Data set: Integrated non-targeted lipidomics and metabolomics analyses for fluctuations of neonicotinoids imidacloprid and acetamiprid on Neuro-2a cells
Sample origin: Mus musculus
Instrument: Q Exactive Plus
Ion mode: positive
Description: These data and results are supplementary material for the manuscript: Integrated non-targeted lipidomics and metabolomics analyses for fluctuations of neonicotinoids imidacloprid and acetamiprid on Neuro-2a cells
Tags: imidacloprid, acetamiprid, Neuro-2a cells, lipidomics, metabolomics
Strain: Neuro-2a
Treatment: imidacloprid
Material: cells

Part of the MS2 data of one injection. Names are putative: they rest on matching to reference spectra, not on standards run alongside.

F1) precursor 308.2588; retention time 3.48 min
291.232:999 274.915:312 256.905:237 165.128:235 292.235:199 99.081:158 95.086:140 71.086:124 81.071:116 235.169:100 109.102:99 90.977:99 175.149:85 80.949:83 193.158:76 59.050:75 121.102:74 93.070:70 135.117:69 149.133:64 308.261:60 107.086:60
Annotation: Ion formula C19H34NO2+; adduct and structure open.
Peaks:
  m/z 59.050 C3H7O+
  m/z 71.086 C5H11+
  m/z 81.071 C6H9+
  m/z 93.070 C7H9+
  m/z 95.086 C7H11+
  m/z 99.081 C6H11O+
  m/z 107.086 C8H11+
  m/z 109.102 C8H13+
  m/z 121.102 C9H13+
  m/z 135.117 C10H15+
  m/z 149.133 C11H17+
  m/z 165.128 C11H17O+
  m/z 175.149 C13H19+
  m/z 235.169 C15H23O2+ (C4H11N lost)
  m/z 291.232 C19H31O2+ (NH3 lost)
  m/z 308.261 C19H34NO2+ precursor

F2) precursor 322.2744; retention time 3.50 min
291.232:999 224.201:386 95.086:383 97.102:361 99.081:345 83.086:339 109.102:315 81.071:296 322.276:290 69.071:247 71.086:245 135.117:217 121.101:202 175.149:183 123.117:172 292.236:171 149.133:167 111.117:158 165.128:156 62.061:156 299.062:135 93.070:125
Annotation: Likely formula C20H35NO2 ([M+H]+, ion C20H36NO2+). Class: Fatty Acyls.
Peaks:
  m/z 62.061 C2H8NO+
  m/z 69.071 C5H9+
  m/z 71.086 C5H11+
  m/z 81.071 C6H9+
  m/z 83.086 C6H11+
  m/z 93.070 C7H9+
  m/z 95.086 C7H11+
  m/z 97.102 C7H13+
  m/z 99.081 C6H11O+
  m/z 109.102 C8H13+
  m/z 111.117 C8H15+
  m/z 121.101 C9H13+
  m/z 135.117 C10H15+
  m/z 149.133 C11H17+
  m/z 165.128 C11H17O+
  m/z 175.149 C13H19+
  m/z 224.201 C14H26NO+ (C6H10O lost)
  m/z 291.232 C19H31O2+ (CH5N lost)
  m/z 322.276 C20H36NO2+ precursor
Chance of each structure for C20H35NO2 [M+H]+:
  CCCCCc1cc(C)c(CCCCCCCCC(=O)NC)o1 (in silico) 0.10
  other 0.90

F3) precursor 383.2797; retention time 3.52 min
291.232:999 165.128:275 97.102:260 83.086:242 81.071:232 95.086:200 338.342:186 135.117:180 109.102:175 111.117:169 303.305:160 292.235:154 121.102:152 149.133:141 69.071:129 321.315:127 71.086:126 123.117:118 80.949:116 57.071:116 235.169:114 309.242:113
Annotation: Likely formula C22H38O5 ([M+H]+, ion C22H39O5+). Class: Fatty Acyls.
Peaks:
  m/z 57.071 C4H9+
  m/z 69.071 C5H9+
  m/z 71.086 C5H11+
  m/z 81.071 C6H9+
  m/z 83.086 C6H11+
  m/z 95.086 C7H11+
  m/z 97.102 C7H13+
  m/z 109.102 C8H13+
  m/z 111.117 C8H15+
  m/z 121.102 C9H13+
  m/z 135.117 C10H15+
  m/z 149.133 C11H17+
  m/z 165.128 C11H17O+
  m/z 235.169 C15H23O2+
  m/z 291.232 C19H31O2+ (C3H8O3 lost)
  m/z 309.242 C19H33O3+ (C3H6O2 lost)
Chance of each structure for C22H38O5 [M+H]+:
  CCCCCc1cc(C)c(CCCCCCCCC(=O)OCC(O)CO)o1 (in silico) 0.12
  CCCCc1oc(CCCCCCCCC(=O)OCC(O)CO)c(C)c1C (in silico) 0.03
  other 0.85

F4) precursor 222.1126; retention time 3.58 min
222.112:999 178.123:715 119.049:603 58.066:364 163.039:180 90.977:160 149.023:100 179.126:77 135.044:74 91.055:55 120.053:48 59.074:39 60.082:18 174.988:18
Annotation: Ion formula C12H16NO3+; adduct and structure open.
Peaks:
  m/z 58.066 C3H8N+
  m/z 91.055 C7H7+
  m/z 119.049 C8H7O+
  m/z 135.044 C8H7O2+ (C4H9NO lost)
  m/z 149.023 C8H5O3+ (C4H11N lost)
  m/z 163.039 C9H7O3+ (C3H9N lost)
  m/z 178.123 C11H16NO+ (CO2 lost)
  m/z 222.112 C12H16NO3+ precursor
Chance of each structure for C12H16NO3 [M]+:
  C[N+](C)(C)CC(=O)c1ccc(C(=O)O)cc1 (in silico) 0.09
  C[N+](C)(C)C(C(=O)O)C(=O)c1ccccc1 (in silico) 0.07
  other 0.84

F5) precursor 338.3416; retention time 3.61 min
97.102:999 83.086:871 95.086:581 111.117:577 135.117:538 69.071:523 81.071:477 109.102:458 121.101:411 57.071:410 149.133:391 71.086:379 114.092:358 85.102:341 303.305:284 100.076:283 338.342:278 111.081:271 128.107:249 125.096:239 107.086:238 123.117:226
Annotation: Ion formula C22H44NO+; adduct and structure open. Class: Fatty Acyls.
Peaks:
  m/z 57.071 C4H9+
  m/z 69.071 C5H9+
  m/z 71.086 C5H11+
  m/z 81.071 C6H9+
  m/z 83.086 C6H11+
  m/z 85.102 C6H13+
  m/z 95.086 C7H11+
  m/z 97.102 C7H13+
  m/z 100.076 C5H10NO+
  m/z 107.086 C8H11+
  m/z 109.102 C8H13+
  m/z 111.081 C7H11O+
  m/z 111.117 C8H15+
  m/z 114.092 C6H12NO+
  m/z 121.101 C9H13+
  m/z 125.096 C8H13O+
  m/z 128.107 C7H14NO+
  m/z 135.117 C10H15+
  m/z 149.133 C11H17+
  m/z 303.305 C22H39+ (H2O + NH3 lost)
  m/z 338.342 C22H44NO+ precursor

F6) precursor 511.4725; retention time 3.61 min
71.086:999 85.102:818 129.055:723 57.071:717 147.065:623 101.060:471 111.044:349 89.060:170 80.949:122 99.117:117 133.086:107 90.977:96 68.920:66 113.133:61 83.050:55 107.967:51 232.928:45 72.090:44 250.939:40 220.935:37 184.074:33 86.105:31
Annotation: Ion formula C32H63O4+; adduct and structure open. Class: Fatty Acyls.
Peaks:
  m/z 57.071 C4H9+
  m/z 71.086 C5H11+
  m/z 83.050 C5H7O+
  m/z 85.102 C6H13+
  m/z 99.117 C7H15+
  m/z 101.060 C5H9O2+
  m/z 111.044 C6H7O2+
  m/z 113.133 C8H17+
  m/z 129.055 C6H9O3+
  m/z 147.065 C6H11O4+

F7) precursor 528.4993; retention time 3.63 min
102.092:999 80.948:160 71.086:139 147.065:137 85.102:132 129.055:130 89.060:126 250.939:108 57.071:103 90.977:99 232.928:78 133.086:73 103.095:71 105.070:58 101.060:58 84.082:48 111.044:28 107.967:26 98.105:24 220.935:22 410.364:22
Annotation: Ion formula C32H66NO4+; adduct and structure open. Another ion of the same compound would help confirm this.
Peaks:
  m/z 57.071 C4H9+
  m/z 71.086 C5H11+
  m/z 85.102 C6H13+
  m/z 101.060 C5H9O2+
  m/z 105.070 C8H9+
  m/z 129.055 C6H9O3+
  m/z 147.065 C6H11O4+

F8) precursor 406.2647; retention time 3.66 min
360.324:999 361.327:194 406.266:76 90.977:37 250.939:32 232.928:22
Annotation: Unassigned.

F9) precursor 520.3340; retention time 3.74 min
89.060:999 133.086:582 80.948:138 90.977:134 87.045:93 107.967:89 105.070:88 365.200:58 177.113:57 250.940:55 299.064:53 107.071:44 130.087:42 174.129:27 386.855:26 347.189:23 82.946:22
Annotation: [M+NH4]+ of C22H46O12: undecaethylene glycol, OCCOCCOCCOCCOCCOCCOCCOCCOCCOCCOCCO, or an isomer much like it. Class: Organooxygen compounds.
Peaks:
  m/z 87.045 C4H7O2+
  m/z 89.060 C4H9O2+
  m/z 105.070 C8H9+
  m/z 107.071 C4H11O3+
  m/z 133.086 C6H13O3+
  m/z 177.113 C8H17O4+
Chance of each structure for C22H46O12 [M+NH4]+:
  undecaethylene glycol, OCCOCCOCCOCCOCCOCCOCCOCCOCCOCCOCCO 0.41
  other 0.59

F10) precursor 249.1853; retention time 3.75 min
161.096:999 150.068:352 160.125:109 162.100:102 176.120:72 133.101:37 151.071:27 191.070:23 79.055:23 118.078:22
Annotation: Ion formula C16H25O2+; adduct and structure open.
Peaks:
  m/z 150.068 C9H10O2+•
  m/z 160.125 C12H16+•
  m/z 161.096 C11H13O+ (C5H12O lost)

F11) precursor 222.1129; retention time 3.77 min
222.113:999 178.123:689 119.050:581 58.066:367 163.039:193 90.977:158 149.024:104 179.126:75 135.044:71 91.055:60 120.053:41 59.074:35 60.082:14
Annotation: Ion formula C12H16NO3+; adduct and structure open.
Peaks:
  m/z 58.066 C3H8N+
  m/z 91.055 C7H7+
  m/z 119.050 C8H7O+
  m/z 135.044 C8H7O2+ (C4H9NO lost)
  m/z 149.024 C8H5O3+ (C4H11N lost)
  m/z 163.039 C9H7O3+ (C3H9N lost)
  m/z 178.123 C11H16NO+ (CO2 lost)
  m/z 222.113 C12H16NO3+ precursor
Chance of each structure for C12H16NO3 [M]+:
  C[N+](C)(C)CC(=O)c1ccc(C(=O)O)cc1 (in silico) 0.09
  C[N+](C)(C)C(C(=O)O)C(=O)c1ccccc1 (in silico) 0.07
  other 0.84

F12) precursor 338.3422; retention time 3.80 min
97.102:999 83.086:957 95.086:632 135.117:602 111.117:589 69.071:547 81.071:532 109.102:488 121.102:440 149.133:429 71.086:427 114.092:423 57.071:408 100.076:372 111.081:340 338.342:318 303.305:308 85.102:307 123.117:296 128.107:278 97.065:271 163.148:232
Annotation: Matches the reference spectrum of FA 22:1 amide: C22H43NO, ion [M+H]+. Compound class: fatty acid amide.
Peaks:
  m/z 57.071 C4H9+
  m/z 69.071 C5H9+
  m/z 71.086 C5H11+
  m/z 81.071 C6H9+
  m/z 83.086 C6H11+
  m/z 85.102 C6H13+
  m/z 95.086 C7H11+
  m/z 97.065 C6H9O+
  m/z 97.102 C7H13+
  m/z 100.076 C5H10NO+
  m/z 109.102 C8H13+
  m/z 111.081 C7H11O+
  m/z 111.117 C8H15+
  m/z 114.092 C6H12NO+
  m/z 121.102 C9H13+
  m/z 128.107 C7H14NO+
  m/z 135.117 C10H15+
  m/z 149.133 C11H17+
  m/z 163.148 C12H19+
  m/z 303.305 C22H39+ (H2O + NH3 lost)
  m/z 338.342 C22H44NO+ precursor

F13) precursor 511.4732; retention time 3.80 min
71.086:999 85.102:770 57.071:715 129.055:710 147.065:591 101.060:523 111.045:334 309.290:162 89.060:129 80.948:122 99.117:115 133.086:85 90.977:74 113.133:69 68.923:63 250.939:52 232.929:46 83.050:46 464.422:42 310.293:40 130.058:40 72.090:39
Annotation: Ion formula C32H63O4+; adduct and structure open.
Peaks:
  m/z 57.071 C4H9+
  m/z 71.086 C5H11+
  m/z 83.050 C5H7O+
  m/z 85.102 C6H13+
  m/z 99.117 C7H15+
  m/z 101.060 C5H9O2+
  m/z 111.045 C6H7O2+
  m/z 113.133 C8H17+
  m/z 129.055 C6H9O3+
  m/z 147.065 C6H11O4+

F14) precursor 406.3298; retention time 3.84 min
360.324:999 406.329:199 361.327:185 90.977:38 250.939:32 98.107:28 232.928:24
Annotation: Ion formula C23H45NNaO3+; adduct and structure open. Another ion of the same compound would help confirm this.
Peaks:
  m/z 360.324 C22H43NNaO+ (CH2O2 lost)
  m/z 406.329 C23H45NNaO3+ precursor

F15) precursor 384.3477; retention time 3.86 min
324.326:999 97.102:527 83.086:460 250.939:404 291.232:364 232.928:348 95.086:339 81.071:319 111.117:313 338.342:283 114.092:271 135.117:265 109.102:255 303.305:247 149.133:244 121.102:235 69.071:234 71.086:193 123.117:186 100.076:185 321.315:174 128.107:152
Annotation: Ion formula C23H46NO3+; adduct and structure open.
Peaks:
  m/z 69.071 C5H9+
  m/z 71.086 C5H11+
  m/z 81.071 C6H9+
  m/z 83.086 C6H11+
  m/z 95.086 C7H11+
  m/z 97.102 C7H13+
  m/z 100.076 C5H10NO+
  m/z 109.102 C8H13+
  m/z 111.117 C8H15+
  m/z 114.092 C6H12NO+
  m/z 121.102 C9H13+
  m/z 128.107 C7H14NO+
  m/z 135.117 C10H15+
  m/z 149.133 C11H17+
  m/z 303.305 C22H39+ (CH7NO3 lost)
  m/z 324.326 C21H42NO+ (C2H4O2 lost)
  m/z 338.342 C22H44NO+ (CH2O2 lost)

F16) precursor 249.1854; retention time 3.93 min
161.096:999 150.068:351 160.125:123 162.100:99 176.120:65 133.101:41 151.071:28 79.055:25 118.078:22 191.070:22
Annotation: Ion formula C16H25O2+; adduct and structure open.
Peaks:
  m/z 133.101 C10H13+
  m/z 150.068 C9H10O2+•
  m/z 160.125 C12H16+•
  m/z 161.096 C11H13O+ (C5H12O lost)

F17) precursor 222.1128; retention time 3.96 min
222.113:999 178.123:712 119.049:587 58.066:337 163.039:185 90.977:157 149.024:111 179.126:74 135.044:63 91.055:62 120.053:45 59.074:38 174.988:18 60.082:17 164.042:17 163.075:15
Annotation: Ion formula C12H16NO3+; adduct and structure open.
Peaks:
  m/z 58.066 C3H8N+
  m/z 91.055 C7H7+
  m/z 119.049 C8H7O+
  m/z 135.044 C8H7O2+ (C4H9NO lost)
  m/z 149.024 C8H5O3+ (C4H11N lost)
  m/z 163.039 C9H7O3+ (C3H9N lost)
  m/z 178.123 C11H16NO+ (CO2 lost)
  m/z 222.113 C12H16NO3+ precursor
Chance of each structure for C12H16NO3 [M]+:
  C[N+](C)(C)CC(=O)c1ccc(C(=O)O)cc1 (in silico) 0.09
  C[N+](C)(C)C(C(=O)O)C(=O)c1ccccc1 (in silico) 0.07
  other 0.84

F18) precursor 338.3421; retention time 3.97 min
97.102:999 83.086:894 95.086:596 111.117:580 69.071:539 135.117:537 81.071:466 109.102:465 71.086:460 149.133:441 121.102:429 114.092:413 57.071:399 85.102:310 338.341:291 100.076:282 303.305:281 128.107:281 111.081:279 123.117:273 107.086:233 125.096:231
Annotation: Ion formula C22H44NO+; adduct and structure open. Class: Fatty Acyls.
Peaks:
  m/z 57.071 C4H9+
  m/z 69.071 C5H9+
  m/z 71.086 C5H11+
  m/z 81.071 C6H9+
  m/z 83.086 C6H11+
  m/z 85.102 C6H13+
  m/z 95.086 C7H11+
  m/z 97.102 C7H13+
  m/z 100.076 C5H10NO+
  m/z 107.086 C8H11+
  m/z 109.102 C8H13+
  m/z 111.081 C7H11O+
  m/z 111.117 C8H15+
  m/z 114.092 C6H12NO+
  m/z 121.102 C9H13+
  m/z 125.096 C8H13O+
  m/z 128.107 C7H14NO+
  m/z 135.117 C10H15+
  m/z 149.133 C11H17+
  m/z 303.305 C22H39+ (H2O + NH3 lost)
  m/z 338.341 C22H44NO+ precursor

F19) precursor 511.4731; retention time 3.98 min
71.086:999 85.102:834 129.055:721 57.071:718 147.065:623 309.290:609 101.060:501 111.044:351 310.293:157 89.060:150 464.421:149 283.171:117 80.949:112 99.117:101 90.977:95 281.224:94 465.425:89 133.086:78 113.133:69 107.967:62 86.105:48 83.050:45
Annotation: Ion formula C32H63O4+; adduct and structure open. Class: Fatty Acyls.
Peaks:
  m/z 57.071 C4H9+
  m/z 71.086 C5H11+
  m/z 83.050 C5H7O+
  m/z 85.102 C6H13+
  m/z 99.117 C7H15+
  m/z 101.060 C5H9O2+
  m/z 111.044 C6H7O2+
  m/z 113.133 C8H17+
  m/z 129.055 C6H9O3+
  m/z 147.065 C6H11O4+

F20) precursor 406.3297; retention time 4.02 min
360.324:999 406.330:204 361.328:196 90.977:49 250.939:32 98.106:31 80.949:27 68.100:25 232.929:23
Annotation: Ion formula C23H45NNaO3+; adduct and structure open. Another ion of the same compound would help confirm this.
Peaks:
  m/z 360.324 C22H43NNaO+ (CH2O2 lost)
  m/z 406.330 C23H45NNaO3+ precursor

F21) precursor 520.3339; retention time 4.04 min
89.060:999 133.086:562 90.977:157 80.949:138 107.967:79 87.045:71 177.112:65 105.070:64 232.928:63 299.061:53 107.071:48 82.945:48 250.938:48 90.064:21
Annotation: [M+NH4]+ of C22H46O12: undecaethylene glycol, OCCOCCOCCOCCOCCOCCOCCOCCOCCOCCOCCO, or an isomer much like it. Class: Organooxygen compounds.
Peaks:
  m/z 87.045 C4H7O2+
  m/z 89.060 C4H9O2+
  m/z 105.070 C8H9+
  m/z 107.071 C4H11O3+
  m/z 133.086 C6H13O3+
  m/z 177.112 C8H17O4+
Chance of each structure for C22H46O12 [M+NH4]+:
  undecaethylene glycol, OCCOCCOCCOCCOCCOCCOCCOCCOCCOCCOCCO 0.41
  other 0.59

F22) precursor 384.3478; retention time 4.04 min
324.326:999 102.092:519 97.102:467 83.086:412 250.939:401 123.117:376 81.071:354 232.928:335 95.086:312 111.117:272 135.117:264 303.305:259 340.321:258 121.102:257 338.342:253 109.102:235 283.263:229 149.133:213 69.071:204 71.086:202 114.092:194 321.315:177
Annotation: Ion formula C23H46NO3+; adduct and structure open.
Peaks:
  m/z 69.071 C5H9+
  m/z 71.086 C5H11+
  m/z 81.071 C6H9+
  m/z 83.086 C6H11+
  m/z 95.086 C7H11+
  m/z 97.102 C7H13+
  m/z 102.092 C5H12NO+
  m/z 109.102 C8H13+
  m/z 111.117 C8H15+
  m/z 114.092 C6H12NO+
  m/z 121.102 C9H13+
  m/z 135.117 C10H15+
  m/z 149.133 C11H17+
  m/z 303.305 C22H39+ (CH7NO3 lost)
  m/z 324.326 C21H42NO+ (C2H4O2 lost)
  m/z 338.342 C22H44NO+ (CH2O2 lost)
  m/z 340.321 C21H42NO2+ (C2H4O lost)

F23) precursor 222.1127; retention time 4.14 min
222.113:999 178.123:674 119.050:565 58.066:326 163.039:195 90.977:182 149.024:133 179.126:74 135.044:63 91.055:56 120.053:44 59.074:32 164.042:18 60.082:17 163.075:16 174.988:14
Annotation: Ion formula C12H16NO3+; adduct and structure open.
Peaks:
  m/z 58.066 C3H8N+
  m/z 91.055 C7H7+
  m/z 119.050 C8H7O+
  m/z 135.044 C8H7O2+ (C4H9NO lost)
  m/z 149.024 C8H5O3+ (C4H11N lost)
  m/z 163.039 C9H7O3+ (C3H9N lost)
  m/z 178.123 C11H16NO+ (CO2 lost)
  m/z 222.113 C12H16NO3+ precursor
Chance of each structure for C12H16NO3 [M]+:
  C[N+](C)(C)CC(=O)c1ccc(C(=O)O)cc1 (in silico) 0.09
  C[N+](C)(C)C(C(=O)O)C(=O)c1ccccc1 (in silico) 0.07
  other 0.84

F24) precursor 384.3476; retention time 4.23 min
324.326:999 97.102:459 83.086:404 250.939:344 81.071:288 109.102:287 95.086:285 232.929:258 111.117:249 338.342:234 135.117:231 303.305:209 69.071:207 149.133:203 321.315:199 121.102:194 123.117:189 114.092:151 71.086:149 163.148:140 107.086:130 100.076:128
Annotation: Ion formula C23H46NO3+; adduct and structure open.
Peaks:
  m/z 69.071 C5H9+
  m/z 71.086 C5H11+
  m/z 81.071 C6H9+
  m/z 83.086 C6H11+
  m/z 95.086 C7H11+
  m/z 97.102 C7H13+
  m/z 100.076 C5H10NO+
  m/z 107.086 C8H11+
  m/z 109.102 C8H13+
  m/z 111.117 C8H15+
  m/z 114.092 C6H12NO+
  m/z 121.102 C9H13+
  m/z 135.117 C10H15+
  m/z 149.133 C11H17+
  m/z 163.148 C12H19+
  m/z 303.305 C22H39+ (CH7NO3 lost)
  m/z 324.326 C21H42NO+ (C2H4O2 lost)
  m/z 338.342 C22H44NO+ (CH2O2 lost)

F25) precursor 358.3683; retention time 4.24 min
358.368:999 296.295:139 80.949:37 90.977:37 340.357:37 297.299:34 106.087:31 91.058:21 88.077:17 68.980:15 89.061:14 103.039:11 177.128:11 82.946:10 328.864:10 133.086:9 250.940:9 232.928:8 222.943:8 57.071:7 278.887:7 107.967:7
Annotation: Ion formula C22H48NO2+; adduct and structure open.
Peaks:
  m/z 57.071 C4H9+
  m/z 296.295 C19H38NO+ (C3H10O lost)
  m/z 358.368 C22H48NO2+ precursor
